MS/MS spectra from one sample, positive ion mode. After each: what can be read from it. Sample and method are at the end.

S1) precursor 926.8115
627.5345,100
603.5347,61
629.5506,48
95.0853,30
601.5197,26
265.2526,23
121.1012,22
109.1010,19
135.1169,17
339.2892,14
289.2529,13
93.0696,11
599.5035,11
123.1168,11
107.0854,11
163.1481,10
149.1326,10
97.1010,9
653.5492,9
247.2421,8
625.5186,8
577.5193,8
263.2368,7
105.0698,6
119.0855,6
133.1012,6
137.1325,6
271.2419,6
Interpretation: Level 3: TG 56:5 | C59H104O6 | [M+NH4]+. tR 27.7 min.
Peak formulas, by exact mass: 653.5492 = C43H73O4+ | 629.5506 = C41H73O4+ | 627.5345 = C41H71O4+ | 625.5186 = C41H69O4+ | 603.5347 = C39H71O4+ | 601.5197 = C39H69O4+ | 599.5035 = C39H67O4+ | 577.5193 = C37H69O4+ | 339.2892 = C21H39O3+ | 289.2529 = C20H33O+ | 271.2419 = C20H31+ | 265.2526 = C18H33O+ | 263.2368 = C18H31O+ | 247.2421 = C18H31+ | 163.1481 = C12H19+ | 149.1326 = C11H17+ | 137.1325 = C10H17+ | 135.1169 = C10H15+ | 133.1012 = C10H13+ | 123.1168 = C9H15+ | 121.1012 = C9H13+ | 119.0855 = C9H11+ | 109.1010 = C8H13+ | 107.0854 = C8H11+ | 105.0698 = C8H9+ | 97.1010 = C7H13+ | 95.0853 = C7H11+ | 93.0696 = C7H9+

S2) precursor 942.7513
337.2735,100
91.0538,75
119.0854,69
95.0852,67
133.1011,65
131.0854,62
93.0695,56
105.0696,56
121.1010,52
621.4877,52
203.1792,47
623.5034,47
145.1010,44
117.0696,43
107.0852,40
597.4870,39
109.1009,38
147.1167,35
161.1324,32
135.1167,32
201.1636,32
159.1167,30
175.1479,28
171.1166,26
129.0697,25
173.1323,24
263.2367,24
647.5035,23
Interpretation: Lipid: TG 58:11 (C61H96O6, [M+NH4]+). Sum composition; the individual chains are not resolved. tR 26.0 min.
Peak formulas, by exact mass: 647.5035 = C43H67O4+ | 623.5034 = C41H67O4+ | 621.4877 = C41H65O4+ | 597.4870 = C39H65O4+ | 337.2735 = C21H37O3+ | 263.2367 = C18H31O+ | 203.1792 = C15H23+ | 201.1636 = C15H21+ | 175.1479 = C13H19+ | 173.1323 = C13H17+ | 171.1166 = C13H15+ | 161.1324 = C12H17+ | 159.1167 = C12H15+ | 147.1167 = C11H15+ | 145.1010 = C11H13+ | 135.1167 = C10H15+ | 133.1011 = C10H13+ | 131.0854 = C10H11+ | 129.0697 = C10H9+ | 121.1010 = C9H13+ | 119.0854 = C9H11+ | 117.0696 = C9H9+ | 109.1009 = C8H13+ | 107.0852 = C8H11+ | 105.0696 = C8H9+ | 95.0852 = C7H11+ | 93.0695 = C7H9+ | 91.0538 = C7H7+

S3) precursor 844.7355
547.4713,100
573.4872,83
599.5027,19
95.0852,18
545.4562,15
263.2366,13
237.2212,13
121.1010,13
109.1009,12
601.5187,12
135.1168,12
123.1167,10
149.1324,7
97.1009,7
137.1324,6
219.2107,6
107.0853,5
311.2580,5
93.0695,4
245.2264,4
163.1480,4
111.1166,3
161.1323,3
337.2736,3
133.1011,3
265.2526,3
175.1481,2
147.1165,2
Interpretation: Level 3: TG 50:4 | C53H94O6 | [M+NH4]+. Sum composition; the individual chains are not resolved. tR 26.6 min.
Peak formulas, by exact mass: 601.5187 = C39H69O4+ | 599.5027 = C39H67O4+ | 573.4872 = C37H65O4+ | 547.4713 = C35H63O4+ | 545.4562 = C35H61O4+ | 311.2580 = C19H35O3+ | 263.2366 = C18H31O+ | 245.2264 = C18H29+ | 237.2212 = C16H29O+ | 219.2107 = C16H27+ | 163.1480 = C12H19+ | 149.1324 = C11H17+ | 137.1324 = C10H17+ | 135.1168 = C10H15+ | 123.1167 = C9H15+ | 121.1010 = C9H13+ | 109.1009 = C8H13+ | 107.0853 = C8H11+ | 97.1009 = C7H13+ | 95.0852 = C7H11+ | 93.0695 = C7H9+

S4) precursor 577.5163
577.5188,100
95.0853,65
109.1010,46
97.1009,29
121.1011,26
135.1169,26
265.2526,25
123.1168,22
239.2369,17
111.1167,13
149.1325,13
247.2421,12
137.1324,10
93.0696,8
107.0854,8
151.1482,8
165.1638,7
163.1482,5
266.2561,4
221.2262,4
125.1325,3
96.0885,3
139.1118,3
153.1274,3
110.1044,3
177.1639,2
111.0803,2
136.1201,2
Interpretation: Ion formula C37H69O4+; adduct and structure open. Confidence 1.00. tR 28.0 min.
Peak formulas, by exact mass: 577.5188 = C37H69O4+ (precursor) | 265.2526 = C18H33O+ | 247.2421 = C18H31+ | 239.2369 = C16H31O+ | 221.2262 = C16H29+ | 165.1638 = C12H21+ | 163.1482 = C12H19+ | 153.1274 = C10H17O+ | 151.1482 = C11H19+ | 149.1325 = C11H17+ | 139.1118 = C9H15O+ | 137.1324 = C10H17+ | 135.1169 = C10H15+ | 125.1325 = C9H17+ | 123.1168 = C9H15+ | 121.1011 = C9H13+ | 111.1167 = C8H15+ | 109.1010 = C8H13+ | 107.0854 = C8H11+ | 97.1009 = C7H13+ | 95.0853 = C7H11+ | 93.0696 = C7H9+

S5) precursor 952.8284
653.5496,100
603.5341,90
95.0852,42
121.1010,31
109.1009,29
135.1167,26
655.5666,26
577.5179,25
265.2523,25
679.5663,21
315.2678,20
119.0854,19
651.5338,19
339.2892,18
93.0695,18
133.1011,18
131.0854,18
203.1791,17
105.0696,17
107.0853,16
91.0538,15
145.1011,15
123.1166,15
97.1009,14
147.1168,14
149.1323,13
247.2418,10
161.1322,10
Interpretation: Level 3: TG 58:6 | C61H106O6 | [M+NH4]+. Sum composition; the individual chains are not resolved. tR 27.9 min.
Peak formulas, by exact mass: 679.5663 = C45H75O4+ | 655.5666 = C43H75O4+ | 653.5496 = C43H73O4+ | 651.5338 = C43H71O4+ | 603.5341 = C39H71O4+ | 577.5179 = C37H69O4+ | 339.2892 = C21H39O3+ | 315.2678 = C22H35O+ | 265.2523 = C18H33O+ | 247.2418 = C18H31+ | 203.1791 = C15H23+ | 161.1322 = C12H17+ | 149.1323 = C11H17+ | 147.1168 = C11H15+ | 145.1011 = C11H13+ | 135.1167 = C10H15+ | 133.1011 = C10H13+ | 131.0854 = C10H11+ | 123.1166 = C9H15+ | 121.1010 = C9H13+ | 119.0854 = C9H11+ | 109.1009 = C8H13+ | 107.0853 = C8H11+ | 105.0696 = C8H9+ | 97.1009 = C7H13+ | 95.0852 = C7H11+ | 93.0695 = C7H9+ | 91.0538 = C7H7+

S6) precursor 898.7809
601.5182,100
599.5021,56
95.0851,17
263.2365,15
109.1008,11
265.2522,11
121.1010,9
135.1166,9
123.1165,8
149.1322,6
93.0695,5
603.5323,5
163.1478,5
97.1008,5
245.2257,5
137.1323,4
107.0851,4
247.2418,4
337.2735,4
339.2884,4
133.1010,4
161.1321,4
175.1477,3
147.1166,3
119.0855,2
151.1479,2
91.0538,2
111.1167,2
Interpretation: Lipid: TG 54:5 (C57H100O6, [M+NH4]+). tR 27.2 min.
Peak formulas, by exact mass: 603.5323 = C39H71O4+ | 601.5182 = C39H69O4+ | 599.5021 = C39H67O4+ | 339.2884 = C21H39O3+ | 337.2735 = C21H37O3+ | 265.2522 = C18H33O+ | 263.2365 = C18H31O+ | 247.2418 = C18H31+ | 245.2257 = C18H29+ | 163.1478 = C12H19+ | 149.1322 = C11H17+ | 137.1323 = C10H17+ | 135.1166 = C10H15+ | 123.1165 = C9H15+ | 121.1010 = C9H13+ | 109.1008 = C8H13+ | 107.0851 = C8H11+ | 97.1008 = C7H13+ | 95.0851 = C7H11+ | 93.0695 = C7H9+

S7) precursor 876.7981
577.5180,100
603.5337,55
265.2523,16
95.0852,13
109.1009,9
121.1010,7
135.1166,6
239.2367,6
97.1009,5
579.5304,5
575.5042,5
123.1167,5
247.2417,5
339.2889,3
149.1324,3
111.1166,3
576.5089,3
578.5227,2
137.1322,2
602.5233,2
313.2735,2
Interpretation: [M+NH4]+ of TG 52:2, C55H102O6 (rule-based lipid annotation). tR 28.9 min.
Peak formulas, by exact mass: 603.5337 = C39H71O4+ | 577.5180 = C37H69O4+ | 575.5042 = C37H67O4+ | 265.2523 = C18H33O+ | 247.2417 = C18H31+ | 239.2367 = C16H31O+ | 135.1166 = C10H15+ | 123.1167 = C9H15+ | 121.1010 = C9H13+ | 109.1009 = C8H13+ | 97.1009 = C7H13+ | 95.0852 = C7H11+

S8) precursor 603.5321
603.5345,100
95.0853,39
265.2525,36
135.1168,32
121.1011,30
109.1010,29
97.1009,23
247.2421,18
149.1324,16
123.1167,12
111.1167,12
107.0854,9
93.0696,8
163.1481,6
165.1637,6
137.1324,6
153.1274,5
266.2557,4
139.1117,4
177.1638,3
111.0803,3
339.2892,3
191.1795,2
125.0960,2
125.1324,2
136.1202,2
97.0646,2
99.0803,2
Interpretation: Ion formula C39H71O4+; adduct and structure open. Confidence 1.00. tR 28.1 min.
Peak formulas, by exact mass: 603.5345 = C39H71O4+ (precursor) | 339.2892 = C21H39O3+ | 265.2525 = C18H33O+ | 247.2421 = C18H31+ | 191.1795 = C14H23+ | 177.1638 = C13H21+ | 165.1637 = C12H21+ | 163.1481 = C12H19+ | 153.1274 = C10H17O+ | 149.1324 = C11H17+ | 139.1117 = C9H15O+ | 137.1324 = C10H17+ | 135.1168 = C10H15+ | 125.1324 = C9H17+ | 125.0960 = C8H13O+ | 123.1167 = C9H15+ | 121.1011 = C9H13+ | 111.1167 = C8H15+ | 111.0803 = C7H11O+ | 109.1010 = C8H13+ | 107.0854 = C8H11+ | 99.0803 = C6H11O+ | 97.1009 = C7H13+ | 97.0646 = C6H9O+ | 95.0853 = C7H11+ | 93.0696 = C7H9+

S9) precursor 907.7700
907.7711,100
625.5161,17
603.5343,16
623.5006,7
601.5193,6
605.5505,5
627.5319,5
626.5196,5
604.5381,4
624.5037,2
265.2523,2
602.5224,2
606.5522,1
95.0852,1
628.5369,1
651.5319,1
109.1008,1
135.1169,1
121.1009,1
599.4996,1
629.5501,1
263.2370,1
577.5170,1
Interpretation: Likely formula C57H104O6 ([M+Na]+, ion C57H104NaO6+). Likely class: Glycerolipids. Confidence 0.98. tR 28.2 min.
Peak formulas, by exact mass: 907.7711 = C57H104NaO6+ (precursor) | 651.5319 = C41H72NaO4+ | 623.5006 = C39H68NaO4+ | 605.5505 = C39H73O4+ | 603.5343 = C39H71O4+ | 601.5193 = C39H69O4+ | 265.2523 = C18H33O+ | 135.1169 = C10H15+ | 121.1009 = C9H13+ | 109.1008 = C8H13+ | 95.0852 = C7H11+

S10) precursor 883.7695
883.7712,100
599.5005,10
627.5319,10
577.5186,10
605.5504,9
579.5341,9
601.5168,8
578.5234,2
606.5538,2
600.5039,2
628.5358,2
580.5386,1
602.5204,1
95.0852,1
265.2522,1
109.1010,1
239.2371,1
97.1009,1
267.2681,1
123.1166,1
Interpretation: Likely formula C55H104O6 ([M+Na]+, ion C55H104NaO6+). Confidence 0.99. tR 28.7 min.
Peak formulas, by exact mass: 883.7712 = C55H104NaO6+ (precursor) | 627.5319 = C39H72NaO4+ | 605.5504 = C39H73O4+ | 599.5005 = C37H68NaO4+ | 579.5341 = C37H71O4+ | 577.5186 = C37H69O4+ | 267.2681 = C18H35O+ | 265.2522 = C18H33O+ | 239.2371 = C16H31O+ | 123.1166 = C9H15+ | 109.1010 = C8H13+ | 97.1009 = C7H13+ | 95.0852 = C7H11+

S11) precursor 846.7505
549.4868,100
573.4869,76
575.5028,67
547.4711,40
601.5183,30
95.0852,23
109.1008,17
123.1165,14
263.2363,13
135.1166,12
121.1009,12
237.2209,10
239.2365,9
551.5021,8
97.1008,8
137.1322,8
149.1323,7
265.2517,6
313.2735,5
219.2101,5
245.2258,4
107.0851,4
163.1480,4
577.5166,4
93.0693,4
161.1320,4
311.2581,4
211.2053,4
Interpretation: triacylglycerol; TG 50:3; C53H96O6; [M+NH4]+. tR 27.2 min.
Peak formulas, by exact mass: 601.5183 = C39H69O4+ | 577.5166 = C37H69O4+ | 575.5028 = C37H67O4+ | 573.4869 = C37H65O4+ | 551.5021 = C35H67O4+ | 549.4868 = C35H65O4+ | 547.4711 = C35H63O4+ | 313.2735 = C19H37O3+ | 265.2517 = C18H33O+ | 263.2363 = C18H31O+ | 245.2258 = C18H29+ | 239.2365 = C16H31O+ | 237.2209 = C16H29O+ | 219.2101 = C16H27+ | 163.1480 = C12H19+ | 149.1323 = C11H17+ | 137.1322 = C10H17+ | 135.1166 = C10H15+ | 123.1165 = C9H15+ | 121.1009 = C9H13+ | 109.1008 = C8H13+ | 107.0851 = C8H11+ | 97.1008 = C7H13+ | 95.0852 = C7H11+

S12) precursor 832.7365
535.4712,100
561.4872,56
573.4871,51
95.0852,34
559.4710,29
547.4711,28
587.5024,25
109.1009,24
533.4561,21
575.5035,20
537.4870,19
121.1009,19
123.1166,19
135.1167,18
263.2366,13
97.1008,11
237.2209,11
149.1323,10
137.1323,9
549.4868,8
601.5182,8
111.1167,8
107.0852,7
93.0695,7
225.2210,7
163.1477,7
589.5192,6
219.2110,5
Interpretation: [M+NH4]+ of TG 49:3, C52H94O6 (rule-based lipid annotation). Sum composition; the individual chains are not resolved. tR 27.0 min.
Peak formulas, by exact mass: 601.5182 = C39H69O4+ | 589.5192 = C38H69O4+ | 587.5024 = C38H67O4+ | 575.5035 = C37H67O4+ | 573.4871 = C37H65O4+ | 561.4872 = C36H65O4+ | 559.4710 = C36H63O4+ | 549.4868 = C35H65O4+ | 547.4711 = C35H63O4+ | 537.4870 = C34H65O4+ | 535.4712 = C34H63O4+ | 533.4561 = C34H61O4+ | 263.2366 = C18H31O+ | 237.2209 = C16H29O+ | 225.2210 = C15H29O+ | 219.2110 = C16H27+ | 163.1477 = C12H19+ | 149.1323 = C11H17+ | 137.1323 = C10H17+ | 135.1167 = C10H15+ | 123.1166 = C9H15+ | 121.1009 = C9H13+ | 111.1167 = C8H15+ | 109.1009 = C8H13+ | 107.0852 = C8H11+ | 97.1008 = C7H13+ | 95.0852 = C7H11+ | 93.0695 = C7H9+

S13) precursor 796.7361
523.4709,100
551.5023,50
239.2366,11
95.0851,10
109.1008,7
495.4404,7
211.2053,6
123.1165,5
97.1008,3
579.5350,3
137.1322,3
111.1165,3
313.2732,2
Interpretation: Level 3: TG 46:0 | C49H94O6 | [M+NH4]+. Only the total of carbons and double bonds is known. tR 27.6 min.
Peak formulas, by exact mass: 551.5023 = C35H67O4+ | 523.4709 = C33H63O4+ | 495.4404 = C31H59O4+ | 239.2366 = C16H31O+ | 211.2053 = C14H27O+ | 123.1165 = C9H15+ | 109.1008 = C8H13+ | 95.0851 = C7H11+

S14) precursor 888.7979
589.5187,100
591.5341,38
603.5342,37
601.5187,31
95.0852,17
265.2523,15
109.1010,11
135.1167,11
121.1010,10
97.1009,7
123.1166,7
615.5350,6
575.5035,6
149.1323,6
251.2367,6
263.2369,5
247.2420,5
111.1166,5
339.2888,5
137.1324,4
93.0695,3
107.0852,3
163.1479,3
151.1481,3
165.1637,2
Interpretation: Lipid: TG 53:3 (C56H102O6, [M+NH4]+). Sum composition; the individual chains are not resolved. tR 27.8 min.
Peak formulas, by exact mass: 615.5350 = C40H71O4+ | 603.5342 = C39H71O4+ | 601.5187 = C39H69O4+ | 591.5341 = C38H71O4+ | 589.5187 = C38H69O4+ | 575.5035 = C37H67O4+ | 339.2888 = C21H39O3+ | 265.2523 = C18H33O+ | 263.2369 = C18H31O+ | 251.2367 = C17H31O+ | 247.2420 = C18H31+ | 149.1323 = C11H17+ | 135.1167 = C10H15+ | 123.1166 = C9H15+ | 121.1010 = C9H13+ | 111.1166 = C8H15+ | 109.1010 = C8H13+ | 97.1009 = C7H13+ | 95.0852 = C7H11+

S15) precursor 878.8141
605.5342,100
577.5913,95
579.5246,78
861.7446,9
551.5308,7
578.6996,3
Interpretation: Ion formula C55H108NO6+; adduct and structure open. Confidence 0.94. tR 28.5 min.
Peak formulas, by exact mass: 605.5342 = C38H71NO4+• | 577.5913 = C39H77O2+

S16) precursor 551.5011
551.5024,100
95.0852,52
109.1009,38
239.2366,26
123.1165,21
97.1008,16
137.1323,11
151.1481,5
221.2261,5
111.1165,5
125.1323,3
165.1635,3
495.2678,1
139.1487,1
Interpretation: Ion formula C35H67O4+; adduct and structure open. Likely class: Glycerolipids. Confidence 1.00. tR 28.2 min.
Peak formulas, by exact mass: 551.5024 = C35H67O4+ (precursor) | 239.2366 = C16H31O+ | 221.2261 = C16H29+ | 165.1635 = C12H21+ | 151.1481 = C11H19+ | 137.1323 = C10H17+ | 125.1323 = C9H17+ | 123.1165 = C9H15+ | 111.1165 = C8H15+ | 109.1009 = C8H13+ | 97.1008 = C7H13+ | 95.0852 = C7H11+

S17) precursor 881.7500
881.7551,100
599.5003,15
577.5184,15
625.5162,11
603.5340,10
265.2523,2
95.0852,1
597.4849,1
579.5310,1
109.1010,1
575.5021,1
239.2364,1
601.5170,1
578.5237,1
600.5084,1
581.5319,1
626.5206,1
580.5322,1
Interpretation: Likely formula C55H102O6 ([M+Na]+, ion C55H102NaO6+). Likely class: Glycerolipids. Confidence 0.95. tR 28.1 min.
Peak formulas, by exact mass: 881.7551 = C55H102NaO6+ (precursor) | 625.5162 = C39H70NaO4+ | 603.5340 = C39H71O4+ | 597.4849 = C37H66NaO4+ | 579.5310 = C35H72NaO4+ | 577.5184 = C37H69O4+ | 265.2523 = C18H33O+ | 239.2364 = C16H31O+ | 109.1010 = C8H13+ | 95.0852 = C7H11+

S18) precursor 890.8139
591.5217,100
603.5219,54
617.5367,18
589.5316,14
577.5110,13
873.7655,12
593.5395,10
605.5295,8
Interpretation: Ion formula C56H108NO6+; adduct and structure open. Confidence 1.00. tR 28.4 min.
Peak formulas, by exact mass: 617.5367 = C39H71NO4+• | 603.5219 = C38H69NO4+• | 591.5217 = C37H69NO4+•

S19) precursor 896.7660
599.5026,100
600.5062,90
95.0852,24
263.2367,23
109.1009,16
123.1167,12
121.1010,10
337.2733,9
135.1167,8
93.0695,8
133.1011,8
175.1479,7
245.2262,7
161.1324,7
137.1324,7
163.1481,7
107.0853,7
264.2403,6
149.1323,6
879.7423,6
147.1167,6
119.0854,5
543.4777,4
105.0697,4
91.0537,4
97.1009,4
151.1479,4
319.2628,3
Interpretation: Level 3: TG 54:6 | C57H98O6 | [M+NH4]+. Sum composition; the individual chains are not resolved. tR 26.7 min.
Peak formulas, by exact mass: 879.7423 = C57H99O6+ loss of NH3 | 599.5026 = C39H67O4+ | 543.4777 = C36H63O3+ | 337.2733 = C21H37O3+ | 263.2367 = C18H31O+ | 245.2262 = C18H29+ | 175.1479 = C13H19+ | 163.1481 = C12H19+ | 161.1324 = C12H17+ | 149.1323 = C11H17+ | 147.1167 = C11H15+ | 137.1324 = C10H17+ | 135.1167 = C10H15+ | 133.1011 = C10H13+ | 123.1167 = C9H15+ | 121.1010 = C9H13+ | 119.0854 = C9H11+ | 109.1009 = C8H13+ | 107.0853 = C8H11+ | 105.0697 = C8H9+ | 95.0852 = C7H11+ | 93.0695 = C7H9+ | 91.0537 = C7H7+

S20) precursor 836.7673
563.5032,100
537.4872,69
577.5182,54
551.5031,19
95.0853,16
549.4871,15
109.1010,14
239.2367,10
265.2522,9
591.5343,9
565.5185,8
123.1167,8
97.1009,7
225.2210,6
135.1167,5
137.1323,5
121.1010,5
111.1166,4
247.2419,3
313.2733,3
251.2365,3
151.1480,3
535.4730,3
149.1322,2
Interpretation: Level 3: TG 49:1 | C52H98O6 | [M+NH4]+. Sum composition; the individual chains are not resolved. tR 27.8 min.
Peak formulas, by exact mass: 591.5343 = C38H71O4+ | 577.5182 = C37H69O4+ | 565.5185 = C36H69O4+ | 563.5032 = C36H67O4+ | 551.5031 = C35H67O4+ | 549.4871 = C35H65O4+ | 537.4872 = C34H65O4+ | 265.2522 = C18H33O+ | 239.2367 = C16H31O+ | 225.2210 = C15H29O+ | 137.1323 = C10H17+ | 135.1167 = C10H15+ | 123.1167 = C9H15+ | 121.1010 = C9H13+ | 109.1010 = C8H13+ | 97.1009 = C7H13+ | 95.0853 = C7H11+

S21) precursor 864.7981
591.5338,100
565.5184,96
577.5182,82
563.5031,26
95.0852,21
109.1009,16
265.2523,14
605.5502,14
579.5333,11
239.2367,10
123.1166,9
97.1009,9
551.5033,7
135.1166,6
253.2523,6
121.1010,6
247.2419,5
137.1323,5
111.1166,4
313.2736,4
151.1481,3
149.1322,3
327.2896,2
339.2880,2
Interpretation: [M+NH4]+ of TG 51:1, C54H102O6 (rule-based lipid annotation). tR 28.4 min.
Peak formulas, by exact mass: 605.5502 = C39H73O4+ | 591.5338 = C38H71O4+ | 579.5333 = C37H71O4+ | 577.5182 = C37H69O4+ | 565.5184 = C36H69O4+ | 563.5031 = C36H67O4+ | 551.5033 = C35H67O4+ | 265.2523 = C18H33O+ | 253.2523 = C17H33O+ | 247.2419 = C18H31+ | 239.2367 = C16H31O+ | 137.1323 = C10H17+ | 135.1166 = C10H15+ | 123.1166 = C9H15+ | 121.1010 = C9H13+ | 111.1166 = C8H15+ | 109.1009 = C8H13+ | 97.1009 = C7H13+ | 95.0852 = C7H11+

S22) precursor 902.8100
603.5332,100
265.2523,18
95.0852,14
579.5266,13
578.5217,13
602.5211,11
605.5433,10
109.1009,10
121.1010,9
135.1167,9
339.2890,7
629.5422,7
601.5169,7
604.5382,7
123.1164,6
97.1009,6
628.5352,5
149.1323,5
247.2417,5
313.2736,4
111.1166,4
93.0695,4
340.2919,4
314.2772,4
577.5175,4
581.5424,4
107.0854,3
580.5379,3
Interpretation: triacylglycerol; TG 54:3; C57H104O6; [M+NH4]+. Sum composition; the individual chains are not resolved. tR 27.9 min.
Peak formulas, by exact mass: 603.5332 = C39H71O4+ | 601.5169 = C39H69O4+ | 339.2890 = C21H39O3+ | 313.2736 = C19H37O3+ | 265.2523 = C18H33O+ | 247.2417 = C18H31+ | 149.1323 = C11H17+ | 135.1167 = C10H15+ | 123.1164 = C9H15+ | 121.1010 = C9H13+ | 111.1166 = C8H15+ | 109.1009 = C8H13+ | 97.1009 = C7H13+ | 95.0852 = C7H11+ | 93.0695 = C7H9+

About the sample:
Acquired on: LTQ Velos ETD
Run type: pooled QC
Method: LC-MS/MS lipidomics, positive mode
Dataset: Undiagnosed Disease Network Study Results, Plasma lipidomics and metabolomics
